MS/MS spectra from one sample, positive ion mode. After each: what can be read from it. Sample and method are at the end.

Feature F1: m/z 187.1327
MZ 55.018 INT 3
MZ 67.055 INT 2
MZ 79.054 INT 2
MZ 81.070 INT 19 = C6H9+
MZ 85.029 INT 2
MZ 95.086 INT 22 = C7H11+ (loss of C3H8O3)
MZ 97.065 INT 100 = C6H9O+ (loss of C4H10O2)
MZ 98.068 INT 2
MZ 99.080 INT 2
MZ 105.070 INT 1
MZ 123.080 INT 22
MZ 127.075 INT 1
MZ 141.091 INT 86 = C8H13O2+ (loss of C2H6O)
MZ 142.094 INT 3
Result: Composition C10H19O3+; not identified further. (p = 1.00). tR 139 s.

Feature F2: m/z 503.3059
MZ 73.065 INT 2
MZ 87.044 INT 9 = C4H7O2+
MZ 89.060 INT 100 = C4H9O2+
MZ 90.063 INT 1
MZ 103.039 INT 2
MZ 107.070 INT 2 = C4H11O3+
MZ 131.070 INT 3 = C6H11O3+
MZ 133.086 INT 53 = C6H13O3+
MZ 134.089 INT 1
MZ 175.096 INT 1 = C8H15O4+
MZ 177.112 INT 11 = C8H17O4+
MZ 221.138 INT 1 = C10H21O5+
MZ 447.347 INT 2
Result: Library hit: undecaethylene glycol; C22H46O12; [M+H]+; O(CCOCCOCCOCCOCCO)CCOCCOCCOCCOCCOCCO. Isomers are not excluded. Compound class: Organic oxygen compounds > Organooxygen compounds. tR 138 s.

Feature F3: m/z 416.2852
MZ 59.050 INT 32 = C3H7O+
MZ 73.065 INT 1
MZ 87.044 INT 6 = C4H7O2+
MZ 89.060 INT 100 = C4H9O2+
MZ 90.063 INT 1
MZ 101.060 INT 3
MZ 103.075 INT 23 = C5H11O2+
MZ 107.070 INT 2
MZ 117.091 INT 1
MZ 131.070 INT 2
MZ 133.086 INT 52 = C6H13O3+
MZ 134.089 INT 1
MZ 147.102 INT 15 = C7H15O3+
MZ 151.097 INT 1
MZ 161.117 INT 3
MZ 177.112 INT 12 = C8H17O4+
MZ 191.128 INT 4 = C9H19O4+
MZ 195.123 INT 4
MZ 205.144 INT 2
MZ 221.138 INT 1
MZ 235.154 INT 1
MZ 239.149 INT 7 = C10H23O6+
MZ 283.175 INT 8 = C12H27O7+
MZ 297.189 INT 1
MZ 341.218 INT 4 = C15H33O8+ (loss of C3H9NO)
MZ 399.259 INT 7 = C18H39O9+ (loss of NH3)
Result: Likely formula C18H38O9 ([M+NH4]+, ion C18H42NO9+). (p = 0.99). tR 143 s.
Candidates for C18H38O9 [M+NH4]+, with the chance of each: CC(O)COC(C)COCCOCCOCCOCCOCCOCCO (in silico) 0.13; COCCOCCOCCOCCOCCOCCOCCOCCCO 0.05; COCCOCCOCCOCCOCCOCCOCCOCCOC 0.05; CC(CO)OCC(C)OCCOCCOCCOCCOCCOCCO (in silico) 0.03; none of these 0.74

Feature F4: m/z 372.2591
MZ 59.050 INT 42 = C3H7O+
MZ 85.065 INT 1
MZ 87.044 INT 5 = C4H7O2+
MZ 89.060 INT 100 = C4H9O2+
MZ 90.063 INT 2
MZ 101.060 INT 4 = C5H9O2+
MZ 103.075 INT 27 = C5H11O2+
MZ 107.070 INT 3
MZ 117.091 INT 2
MZ 131.070 INT 1
MZ 133.086 INT 55 = C6H13O3+
MZ 134.089 INT 2
MZ 147.102 INT 16 = C7H15O3+
MZ 151.097 INT 3
MZ 161.117 INT 5 = C8H17O3+
MZ 177.112 INT 10 = C8H17O4+
MZ 191.128 INT 5 = C9H19O4+
MZ 195.123 INT 8 = C8H19O5+
MZ 205.143 INT 2
MZ 235.153 INT 1
MZ 239.149 INT 13 = C10H23O6+
MZ 253.164 INT 2
MZ 297.191 INT 5 = C13H29O7+ (loss of C3H9NO)
MZ 355.233 INT 14 = C16H35O8+ (loss of NH3)
MZ 356.237 INT 1
Result: Likely formula C16H34O8 ([M+NH4]+, ion C16H38NO8+). (p = 0.99). tR 136 s.
Candidates for C16H34O8 [M+NH4]+, with the chance of each: COCCOCCOCCOCCOCCOCCOCCOC 0.08; CC(O)COC(C)COCCOCCOCCOCCOCCO (in silico) 0.06; OCCCOCCOCCOCCOCCOCCOCCCO 0.04; none of these 0.82

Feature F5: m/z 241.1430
MZ 70.065 INT 13
MZ 71.049 INT 22 = C4H7O+
MZ 93.070 INT 14 = C7H9+
MZ 95.049 INT 19 = C6H7O+
MZ 95.086 INT 16 = C7H11+
MZ 97.065 INT 21 = C6H9O+
MZ 99.044 INT 100 = C5H7O2+
MZ 107.086 INT 16 = C8H11+
MZ 109.065 INT 14 = C7H9O+
MZ 119.086 INT 12 = C9H11+
MZ 121.101 INT 11
MZ 123.081 INT 44
MZ 125.060 INT 11 = C7H9O2+
MZ 125.096 INT 10
MZ 135.080 INT 22 = C9H11O+
MZ 137.096 INT 13 = C9H13O+
MZ 141.091 INT 24 = C8H13O2+
MZ 145.101 INT 12 = C11H13+ (loss of C2H8O4)
MZ 153.091 INT 10 = C9H13O2+ (loss of C4H8O2)
MZ 159.117 INT 9 = C12H15+ (loss of CH6O4)
MZ 163.112 INT 32 = C11H15O+ (loss of C2H6O3)
MZ 165.091 INT 15 = C10H13O2+ (loss of C3H8O2)
MZ 177.128 INT 10 = C12H17O+ (loss of CH2O2 + H2O)
MZ 181.122 INT 14 = C11H17O2+ (loss of C2H4O2)
MZ 205.123 INT 24 = C13H17O2+ (loss of 2 H2O)
MZ 222.161 INT 19
MZ 223.133 INT 32 = C13H19O3+ (loss of H2O)
MZ 241.142 INT 20 = C13H21O4+ (precursor)
Result: Ion C13H21O4+; neutral C13H20O4, RDBE 4; structure open. tR 136 s.

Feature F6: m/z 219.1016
MZ 56.965 INT 3
MZ 91.054 INT 3
MZ 95.086 INT 4
MZ 99.044 INT 3
MZ 119.086 INT 4 = C9H11+
MZ 129.070 INT 12 = C10H9+ (loss of C3H6O3)
MZ 131.086 INT 26 = C10H11+ (loss of C3H4O3)
MZ 137.060 INT 4 = C8H9O2+ (loss of C5H6O)
MZ 137.096 INT 5 = C9H13O+ (loss of C4H2O2)
MZ 141.070 INT 14 = C11H9+ (loss of C2H6O3)
MZ 157.065 INT 15 = C11H9O+ (loss of C2H6O2)
MZ 158.073 INT 6
MZ 159.081 INT 31 = C11H11O+ (loss of C2H4O2)
MZ 161.096 INT 4 = C11H13O+ (loss of C2H2O2)
MZ 165.091 INT 4
MZ 169.065 INT 11 = C12H9O+ (loss of CH6O2)
MZ 170.072 INT 4
MZ 173.012 INT 5
MZ 173.096 INT 4
MZ 174.068 INT 35 = C11H10O2+•
MZ 175.075 INT 9 = C11H11O2+ (loss of C2H4O)
MZ 183.102 INT 7
MZ 186.068 INT 10 = C12H10O2+•
MZ 189.091 INT 96 = C12H13O2+ (loss of CH2O)
MZ 190.094 INT 5
MZ 191.107 INT 9 = C12H15O2+ (loss of CO)
MZ 201.091 INT 39 = C13H13O2+ (loss of H2O)
MZ 219.102 INT 100 = C13H15O3+ (precursor)
Result: Composition C13H15O3+; not identified further. (p = 1.00). tR 139 s.

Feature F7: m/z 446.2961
MZ 59.050 INT 6 = C3H7O+
MZ 87.044 INT 6 = C4H7O2+
MZ 89.060 INT 100 = C4H9O2+
MZ 90.063 INT 1
MZ 103.075 INT 3
MZ 107.070 INT 2
MZ 131.070 INT 2
MZ 133.086 INT 59 = C6H13O3+
MZ 134.089 INT 1
MZ 147.102 INT 5 = C7H15O3+
MZ 177.112 INT 15 = C8H17O4+
MZ 191.128 INT 1
MZ 195.123 INT 1
MZ 217.075 INT 2
MZ 221.139 INT 2
MZ 231.054 INT 2
MZ 239.149 INT 2
MZ 283.175 INT 3
MZ 327.201 INT 4
MZ 371.228 INT 5 = C16H35O9+ (loss of C3H9NO)
MZ 429.269 INT 5 = C19H41O10+ (loss of NH3)
Result: Likely formula C19H40O10 ([M+NH4]+, ion C19H44NO10+). (p = 0.99). tR 137 s.
Candidates for C19H40O10 [M+NH4]+, with the chance of each: CC(O)COCCOCCOCCOCCOCCOCCOCCOCCO 0.27; CC(CO)OCCOCCOCCOCCOCCOCCOCCOCCO (in silico) 0.09; nonaethylene glycol monomethyl ether, COCCOCCOCCOCCOCCOCCOCCOCCOCCO 0.07; OCCCOCCOCCOCCOCCOCCOCCOCCOCCO (in silico) 0.04; none of these 0.53

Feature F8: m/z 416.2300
MZ 58.066 INT 3
MZ 59.050 INT 3
MZ 81.070 INT 16 = C6H9+
MZ 84.081 INT 12 = C5H10N+
MZ 87.044 INT 7 = C4H7O2+
MZ 89.060 INT 31 = C4H9O2+
MZ 95.049 INT 3
MZ 95.085 INT 4
MZ 99.044 INT 9 = C5H7O2+
MZ 102.091 INT 10 = C5H12NO+
MZ 103.039 INT 19 = C4H7O3+
MZ 115.039 INT 10 = C5H7O3+
MZ 117.055 INT 4 = C5H9O3+
MZ 123.117 INT 51 = C9H15+
MZ 133.086 INT 17 = C6H13O3+
MZ 145.050 INT 19 = C6H9O4+
MZ 159.065 INT 24 = C7H11O4+
MZ 162.076 INT 4
MZ 176.092 INT 5 = C7H14NO4+
MZ 177.112 INT 5 = C8H17O4+
MZ 202.107 INT 82 = C9H16NO4+
MZ 203.111 INT 3
MZ 216.123 INT 100 = C10H18NO4+
MZ 217.125 INT 5
MZ 228.124 INT 3
MZ 242.138 INT 3
MZ 284.185 INT 3
MZ 416.228 INT 63 = C20H34NO8+ (precursor)
Result: Likely formula C20H33NO8 ([M+H]+, ion C20H34NO8+). (p = 0.96). tR 133 s.

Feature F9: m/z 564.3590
MZ 73.065 INT 2 = C4H9O+
MZ 87.044 INT 11 = C4H7O2+
MZ 89.060 INT 100 = C4H9O2+
MZ 90.063 INT 2
MZ 107.070 INT 1
MZ 117.091 INT 1 = C6H13O2+
MZ 131.070 INT 3 = C6H11O3+
MZ 133.086 INT 60 = C6H13O3+
MZ 134.089 INT 1
MZ 175.096 INT 2 = C8H15O4+
MZ 177.112 INT 15 = C8H17O4+
MZ 221.139 INT 2 = C10H21O5+
MZ 447.346 INT 1
MZ 547.332 INT 3 = C24H51O13+ (loss of NH3)
Result: dodecaethylene glycol, C24H50O13, [M+NH4]+, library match (level 2). SMILES OCCOCCOCCOCCOCCOCCOCCOCCOCCOCCOCCOCCO. tR 143 s.

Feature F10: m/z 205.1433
MZ 55.018 INT 1
MZ 81.070 INT 11 = C6H9+
MZ 85.029 INT 1
MZ 95.086 INT 14 = C7H11+
MZ 97.065 INT 77 = C6H9O+
MZ 98.068 INT 2
MZ 99.080 INT 1
MZ 123.080 INT 16
MZ 141.091 INT 100 = C8H13O2+ (loss of C2H8O2)
MZ 142.094 INT 3
MZ 187.133 INT 2
Result: Likely formula C10H20O4 ([M+H]+, ion C10H21O4+). (p = 0.99). tR 139 s.

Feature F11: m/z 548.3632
MZ 73.065 INT 1
MZ 87.044 INT 9 = C4H7O2+
MZ 89.060 INT 100 = C4H9O2+
MZ 90.063 INT 1
MZ 99.044 INT 1
MZ 107.070 INT 3
MZ 117.091 INT 1
MZ 131.070 INT 4 = C6H11O3+
MZ 133.086 INT 70 = C6H13O3+
MZ 134.089 INT 1
MZ 175.097 INT 2
MZ 177.112 INT 22 = C8H17O4+
MZ 221.138 INT 3
MZ 231.054 INT 3
MZ 239.149 INT 1
MZ 249.065 INT 1
MZ 283.174 INT 2
MZ 447.346 INT 3
MZ 459.281 INT 1
MZ 492.404 INT 2
MZ 503.307 INT 8 = C22H47O12+ (loss of C2H7N)
MZ 548.364 INT 5 = C24H54NO12+ (precursor)
Result: Likely formula C24H50O12 ([M+NH4]+, ion C24H54NO12+). Class: Organooxygen compounds. (p = 0.95). tR 138 s.
Candidates for C24H50O12 [M+NH4]+, with the chance of each: CCOCCOCCOCCOCCOCCOCCOCCOCCOCCOCCOCCO (in silico) 0.13; none of these 0.87

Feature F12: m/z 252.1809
MZ 55.055 INT 17 = C4H7+
MZ 59.050 INT 7 = C3H7O+
MZ 67.055 INT 8 = C5H7+
MZ 69.034 INT 6 = C4H5O+
MZ 69.070 INT 5 = C5H9+
MZ 79.055 INT 12 = C6H7+
MZ 81.070 INT 12 = C6H9+
MZ 83.086 INT 21 = C6H11+
MZ 85.065 INT 10 = C5H9O+
MZ 93.070 INT 7 = C7H9+
MZ 95.049 INT 6 = C6H7O+
MZ 95.085 INT 6 = C7H11+
MZ 97.101 INT 69 = C7H13+
MZ 99.044 INT 11 = C5H7O2+
MZ 105.070 INT 6 = C8H9+
MZ 107.086 INT 25 = C8H11+
MZ 109.065 INT 10 = C7H9O+
MZ 123.081 INT 8
MZ 125.096 INT 98
MZ 133.101 INT 5 = C10H13+
MZ 135.081 INT 5 = C9H11O+
MZ 143.107 INT 49 = C8H15O2+
MZ 149.096 INT 5 = C10H13O+
MZ 157.102 INT 4
MZ 175.112 INT 5
MZ 217.144 INT 100 = C11H21O4+ (loss of H2O + NH3)
MZ 233.118 INT 4
MZ 235.133 INT 5
Result: Likely formula C11H22O5 ([M+NH4]+, ion C11H26NO5+). (p = 0.99). tR 137 s.

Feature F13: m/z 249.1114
MZ 83.086 INT 11 = C6H11+
MZ 111.080 INT 7 = C7H11O+
MZ 129.070 INT 7 = C10H9+
MZ 131.086 INT 14 = C10H11+
MZ 143.086 INT 4 = C11H11+
MZ 145.065 INT 3 = C10H9O+
MZ 145.101 INT 3 = C11H13+
MZ 157.065 INT 6 = C11H9O+ (loss of C3H8O3)
MZ 157.086 INT 3 = C8H13O3+ (loss of C6H4O)
MZ 159.081 INT 25 = C11H11O+ (loss of C3H6O3)
MZ 161.012 INT 3
MZ 161.096 INT 8 = C11H13O+ (loss of C3H4O3)
MZ 170.073 INT 3 = C12H10O+•
MZ 171.080 INT 6 = C12H11O+ (loss of C2H6O3)
MZ 173.096 INT 3 = C12H13O+ (loss of C2H4O3)
MZ 175.097 INT 9
MZ 187.075 INT 20 = C12H11O2+ (loss of C2H6O2)
MZ 189.091 INT 11 = C12H13O2+ (loss of C2H4O2)
MZ 189.127 INT 3
MZ 191.107 INT 3 = C12H15O2+ (loss of C2H2O2)
MZ 199.075 INT 3 = C13H11O2+ (loss of CH6O2)
MZ 204.078 INT 11 = C12H12O3+•
MZ 213.112 INT 9
MZ 216.078 INT 3 = C13H12O3+•
MZ 221.117 INT 4 = C13H17O3+ (loss of CO)
MZ 231.102 INT 8 = C14H15O3+ (loss of H2O)
MZ 231.123 INT 3
MZ 249.112 INT 100 = C14H17O4+ (precursor)
Result: Composition C14H17O4+; not identified further. (p = 1.00). tR 137 s.

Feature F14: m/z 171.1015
MZ 55.055 INT 12 = C4H7+
MZ 56.965 INT 7
MZ 67.055 INT 4 = C5H7+
MZ 69.034 INT 5 = C4H5O+
MZ 69.070 INT 7 = C5H9+
MZ 71.049 INT 30 = C4H7O+
MZ 72.045 INT 8
MZ 79.054 INT 5 = C6H7+ (loss of C3H8O3)
MZ 81.070 INT 13 = C6H9+ (loss of C3H6O3)
MZ 83.049 INT 5 = C5H7O+ (loss of C4H8O2)
MZ 83.086 INT 12 = C6H11+ (loss of C3H4O3)
MZ 85.065 INT 9 = C5H9O+ (loss of C4H6O2)
MZ 88.953 INT 9
MZ 89.071 INT 12
MZ 93.070 INT 6 = C7H9+ (loss of C2H6O3)
MZ 97.101 INT 21 = C7H13+ (loss of C2H2O3)
MZ 107.086 INT 48 = C8H11+ (loss of CH2O2 + H2O)
MZ 109.101 INT 6 = C8H13+ (loss of CH2O3)
MZ 111.044 INT 11 = C6H7O2+ (loss of C3H8O)
MZ 111.080 INT 7 = C7H11O+ (loss of C2H4O2)
MZ 125.096 INT 65
MZ 139.039 INT 4
MZ 143.107 INT 100 = C8H15O2+ (loss of CO)
MZ 148.977 INT 6
MZ 149.012 INT 10
MZ 151.070 INT 4
MZ 153.091 INT 28 = C9H13O2+ (loss of H2O)
MZ 171.102 INT 14 = C9H15O3+ (precursor)
Result: Composition C9H15O3+; not identified further. (p = 1.00). tR 135 s.

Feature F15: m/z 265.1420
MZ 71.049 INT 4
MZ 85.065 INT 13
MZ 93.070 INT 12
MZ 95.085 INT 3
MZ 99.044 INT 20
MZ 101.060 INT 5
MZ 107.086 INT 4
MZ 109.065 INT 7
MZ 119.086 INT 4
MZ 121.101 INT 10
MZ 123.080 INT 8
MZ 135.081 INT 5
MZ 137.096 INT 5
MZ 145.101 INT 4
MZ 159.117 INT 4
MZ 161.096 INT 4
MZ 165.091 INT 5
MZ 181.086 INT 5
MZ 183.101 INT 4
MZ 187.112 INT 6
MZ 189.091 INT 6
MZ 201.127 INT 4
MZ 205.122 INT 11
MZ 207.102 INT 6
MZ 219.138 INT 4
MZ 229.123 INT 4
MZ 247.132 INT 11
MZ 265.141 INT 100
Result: Unknown. tR 143 s.

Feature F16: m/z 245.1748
MZ 59.050 INT 34 = C3H7O+
MZ 71.050 INT 47 = C4H7O+
MZ 81.070 INT 24 = C6H9+
MZ 85.065 INT 24 = C5H9O+
MZ 93.070 INT 24 = C7H9+
MZ 95.086 INT 23 = C7H11+
MZ 99.044 INT 36 = C5H7O2+
MZ 99.080 INT 42 = C6H11O+
MZ 107.086 INT 23 = C8H11+
MZ 109.101 INT 58 = C8H13+
MZ 121.101 INT 21
MZ 123.080 INT 100
MZ 125.096 INT 41
MZ 127.075 INT 28 = C7H11O2+
MZ 127.112 INT 41 = C8H15O+
MZ 133.101 INT 45 = C10H13+
MZ 135.080 INT 21
MZ 149.096 INT 18 = C10H13O+ (loss of C3H12O3)
MZ 151.112 INT 69 = C10H15O+ (loss of C3H10O3)
MZ 153.091 INT 20
MZ 173.133 INT 30 = C13H17+ (loss of H8O4)
MZ 191.143 INT 36 = C13H19O+ (loss of 3 H2O)
MZ 193.122 INT 28 = C12H17O2+ (loss of CH8O2)
MZ 209.154 INT 96 = C13H21O2+ (loss of 2 H2O)
MZ 211.133 INT 43 = C12H19O3+ (loss of CH6O)
MZ 217.075 INT 33
MZ 223.092 INT 56
MZ 235.085 INT 20
Result: Likely formula C13H24O4 ([M+H]+, ion C13H25O4+). (p = 0.95). tR 141 s.

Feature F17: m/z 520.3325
MZ 73.065 INT 2 = C4H9O+
MZ 87.044 INT 9 = C4H7O2+
MZ 89.060 INT 100 = C4H9O2+
MZ 90.063 INT 1
MZ 117.091 INT 1
MZ 131.070 INT 3 = C6H11O3+
MZ 133.086 INT 60 = C6H13O3+
MZ 134.089 INT 1
MZ 175.097 INT 2 = C8H15O4+
MZ 177.112 INT 16 = C8H17O4+
MZ 221.139 INT 3 = C10H21O5+
MZ 503.306 INT 5 = C22H47O12+ (loss of NH3)
Result: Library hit: undecaethylene glycol; C22H46O12; [M+NH4]+; OCCOCCOCCOCCOCCOCCOCCOCCOCCOCCOCCO. tR 138 s.

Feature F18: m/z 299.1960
MZ 59.050 INT 2 = C3H7O+
MZ 70.066 INT 2 = C4H8N+
MZ 71.049 INT 2 = C4H7O+
MZ 81.070 INT 2 = C6H9+
MZ 89.060 INT 3
MZ 95.049 INT 2 = C6H7O+
MZ 95.086 INT 2 = C7H11+
MZ 97.065 INT 2 = C6H9O+
MZ 99.044 INT 9 = C5H7O2+
MZ 109.065 INT 2 = C7H9O+
MZ 111.080 INT 2 = C7H11O+
MZ 123.080 INT 2
MZ 127.075 INT 2 = C7H11O2+
MZ 135.080 INT 2 = C9H11O+
MZ 136.040 INT 2 = C7H6NO2+
MZ 165.091 INT 2 = C10H13O2+
MZ 177.139 INT 3 = C11H17N2+
MZ 184.006 INT 6
MZ 195.102 INT 2 = C11H15O3+
MZ 219.150 INT 5 = C13H19N2O+ (loss of C2H8O3)
MZ 231.054 INT 4
MZ 249.160 INT 18 = C14H21N2O2+ (loss of CH6O2)
MZ 251.175 INT 6 = C14H23N2O2+ (loss of CH4O2)
MZ 263.129 INT 2
MZ 267.170 INT 3 = C14H23N2O3+ (loss of CH4O)
MZ 281.139 INT 4
MZ 281.186 INT 11 = C15H25N2O3+ (loss of H2O)
MZ 299.196 INT 100 = C15H27N2O4+ (precursor)
Result: Best ion formula, uncertain: C15H27N2O4+. (p = 0.68). tR 137 s.

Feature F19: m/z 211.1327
MZ 55.055 INT 21 = C4H7+
MZ 67.055 INT 11 = C5H7+
MZ 71.049 INT 12 = C4H7O+
MZ 79.054 INT 10 = C6H7+
MZ 81.070 INT 15 = C6H9+
MZ 83.049 INT 11 = C5H7O+
MZ 85.065 INT 81 = C5H9O+
MZ 93.070 INT 15 = C7H9+
MZ 95.049 INT 11 = C6H7O+
MZ 95.086 INT 14 = C7H11+
MZ 99.044 INT 100 = C5H7O2+
MZ 101.060 INT 39 = C5H9O2+
MZ 105.070 INT 23 = C8H9+
MZ 107.086 INT 13 = C8H11+
MZ 109.065 INT 14 = C7H9O+
MZ 113.060 INT 50 = C6H9O2+ (loss of C6H10O)
MZ 119.086 INT 16 = C9H11+ (loss of C3H8O3)
MZ 125.060 INT 9 = C7H9O2+ (loss of C5H10O)
MZ 133.101 INT 59 = C10H13+ (loss of C2H6O3)
MZ 135.081 INT 11 = C9H11O+ (loss of C3H8O2)
MZ 147.117 INT 22 = C11H15+ (loss of CH2O2 + H2O)
MZ 151.112 INT 18 = C10H15O+ (loss of C2H4O2)
MZ 153.091 INT 31 = C9H13O2+ (loss of C3H6O)
MZ 157.101 INT 16 = C12H13+ (loss of 3 H2O)
MZ 165.127 INT 10 = C11H17O+ (loss of CH2O2)
MZ 175.112 INT 38 = C12H15O+ (loss of 2 H2O)
MZ 193.122 INT 34 = C12H17O2+ (loss of H2O)
MZ 211.130 INT 11
Result: Composition C12H19O3+; not identified further. (p = 1.00) May be an in-source fragment of F16. tR 137 s.

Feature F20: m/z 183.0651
MZ 67.055 INT 3
MZ 69.070 INT 1
MZ 81.070 INT 3
MZ 93.070 INT 2
MZ 95.049 INT 77 = C6H7O+ (loss of C3H4O3)
MZ 95.086 INT 4
MZ 96.052 INT 2
MZ 97.065 INT 2
MZ 99.044 INT 4
MZ 105.045 INT 2
MZ 109.101 INT 1
MZ 113.964 INT 7
MZ 117.039 INT 1
MZ 119.085 INT 2
MZ 123.044 INT 100 = C7H7O2+ (loss of C2H4O2)
MZ 123.080 INT 5
MZ 124.047 INT 3
MZ 125.060 INT 5 = C7H9O2+ (loss of C2H2O2)
MZ 131.974 INT 4
MZ 137.096 INT 4
MZ 140.047 INT 26 = C7H8O3+•
MZ 147.081 INT 2
MZ 151.070 INT 2
MZ 155.070 INT 31 = C8H11O3+ (loss of CO)
MZ 155.106 INT 1
MZ 159.969 INT 2
MZ 165.091 INT 5
MZ 183.065 INT 7 = C9H11O4+ (precursor)
Result: Likely formula C9H10O4 ([M+H]+, ion C9H11O4+). (p = 0.96). tR 135 s.
Candidates for C9H10O4 [M+H]+, with the chance of each: Syringaldehyde, COc1cc(C=O)cc(OC)c1O 0.29; 5-hydroxy-2,4-dimethoxybenzaldehyde, COc1cc(OC)c(C=O)cc1O 0.03; 4-hydroxy-2,5-dimethoxybenzaldehyde, COc1cc(C=O)c(OC)cc1O 0.03; none of these 0.65

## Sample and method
Organism or sample type: Homo sapiens
Mass spectrometer: Q Exactive
Preparation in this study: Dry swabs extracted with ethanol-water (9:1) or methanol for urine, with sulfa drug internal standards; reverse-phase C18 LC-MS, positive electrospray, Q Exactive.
Run details: clinical group: healthy; extract: ethanol-water (9:1); method: C18 positive ESI, Q Exactive; material: anal region
Study: Amerindians UrbanizationGradient
Tags: feces, urine, skin, urban
Accession: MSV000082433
